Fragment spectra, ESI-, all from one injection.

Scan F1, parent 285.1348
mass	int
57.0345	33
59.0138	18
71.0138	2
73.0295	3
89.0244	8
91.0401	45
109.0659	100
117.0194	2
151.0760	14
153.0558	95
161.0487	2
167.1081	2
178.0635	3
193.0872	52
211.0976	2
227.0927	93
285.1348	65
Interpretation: Likely formula C14H22O6 ([M-H]-, ion C14H21O6-). Estimated probability 0.99. CE 27.5.
Annotated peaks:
  57.0345 C3H5O-
  59.0138 C2H3O2-
  89.0244 C3H5O3-
  91.0401 C3H7O3-
  109.0659 C7H9O-
  151.0760 C9H11O2-
  153.0558 C8H9O3-
  193.0872 C11H13O3-
  227.0927 C11H15O5-
  285.1348 precursor

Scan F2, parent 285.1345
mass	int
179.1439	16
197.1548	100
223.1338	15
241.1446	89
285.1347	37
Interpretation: Likely formula C14H22O6 ([M-H]-, ion C14H21O6-). Estimated probability 0.99. CE 27.5.
Annotated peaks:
  179.1439 C12H19O-
  197.1548 C12H21O2-
  223.1338 C13H19O3-
  241.1446 C13H21O4-
  285.1347 precursor

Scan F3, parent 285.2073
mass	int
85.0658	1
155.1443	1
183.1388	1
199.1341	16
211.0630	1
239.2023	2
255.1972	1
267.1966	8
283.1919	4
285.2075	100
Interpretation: Composition C16H29O4-; not identified further. Estimated probability 1.00. CE 27.5.
Annotated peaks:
  85.0658 C5H9O-
  155.1443 C10H19O-
  183.1388 C11H19O2-
  199.1341 C11H19O3-
  239.2023 C15H27O2-
  255.1972 C15H27O3-
  267.1966 C16H27O3-
  285.2075 precursor

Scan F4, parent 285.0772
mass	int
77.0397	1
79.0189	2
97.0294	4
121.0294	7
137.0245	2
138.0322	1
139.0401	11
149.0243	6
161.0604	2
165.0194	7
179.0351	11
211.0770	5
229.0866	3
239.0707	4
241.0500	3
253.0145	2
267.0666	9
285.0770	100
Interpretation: Composition C16H13O5-; not identified further. Estimated probability 1.00. CE 27.5.
Annotated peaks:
  77.0397 C6H5-
  79.0189 C5H3O-
  97.0294 C5H5O2-
  121.0294 C7H5O2-
  137.0245 C7H5O3-
  139.0401 C7H7O3-
  149.0243 C8H5O3-
  161.0604 C10H9O2-
  165.0194 C8H5O4-
  179.0351 C9H7O4-
  211.0770 C14H11O2-
  229.0866 C14H13O3-
  239.0707 C15H11O3-
  241.0500 C14H9O4-
  267.0666 C16H11O4-
  285.0770 precursor

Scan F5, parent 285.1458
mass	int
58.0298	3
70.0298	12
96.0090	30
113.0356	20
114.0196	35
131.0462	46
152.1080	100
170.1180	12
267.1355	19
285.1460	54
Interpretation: Likely formula C13H22N2O5 ([M-H]-, ion C13H21N2O5-). Estimated probability 0.99. CE 27.5.
Annotated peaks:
  70.0298 C3H4NO-
  96.0090 C4H2NO2-
  113.0356 C4H5N2O2-
  114.0196 C4H4NO3-
  131.0462 C4H7N2O3-
  152.1080 C9H14NO-
  170.1180 C9H16NO2-
  267.1355 C13H19N2O4-
  285.1460 precursor

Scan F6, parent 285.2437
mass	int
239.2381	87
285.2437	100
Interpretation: Composition C17H33O3-; not identified further. Class: Fatty Acyls. Estimated probability 1.00. CE 27.5.
Annotated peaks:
  239.2381 C16H31O-
  285.2437 precursor

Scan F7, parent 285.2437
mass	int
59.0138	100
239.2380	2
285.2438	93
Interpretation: Composition C17H33O3-; not identified further. Class: Fatty Acyls. Estimated probability 1.00. CE 27.5.
Annotated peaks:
  59.0138 C2H3O2-
  285.2438 precursor

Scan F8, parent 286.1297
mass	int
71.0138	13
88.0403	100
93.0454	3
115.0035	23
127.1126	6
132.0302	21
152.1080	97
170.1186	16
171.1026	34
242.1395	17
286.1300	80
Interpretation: Likely formula C13H21NO6 ([M-H]-, ion C13H20NO6-). Class: Carboxylic acids and derivatives. Estimated probability 1.00. CE 27.5.
Annotated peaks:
  71.0138 C3H3O2-
  88.0403 C3H6NO2-
  115.0035 C4H3O4-
  127.1126 C8H15O-
  132.0302 C4H6NO4-
  152.1080 C9H14NO-
  170.1186 C9H16NO2-
  171.1026 C9H15O3-
  242.1395 C12H20NO4-
  286.1300 precursor

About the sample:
Study organism: Coptis chinensis
Mass spectrometer: Q Exactive
Title: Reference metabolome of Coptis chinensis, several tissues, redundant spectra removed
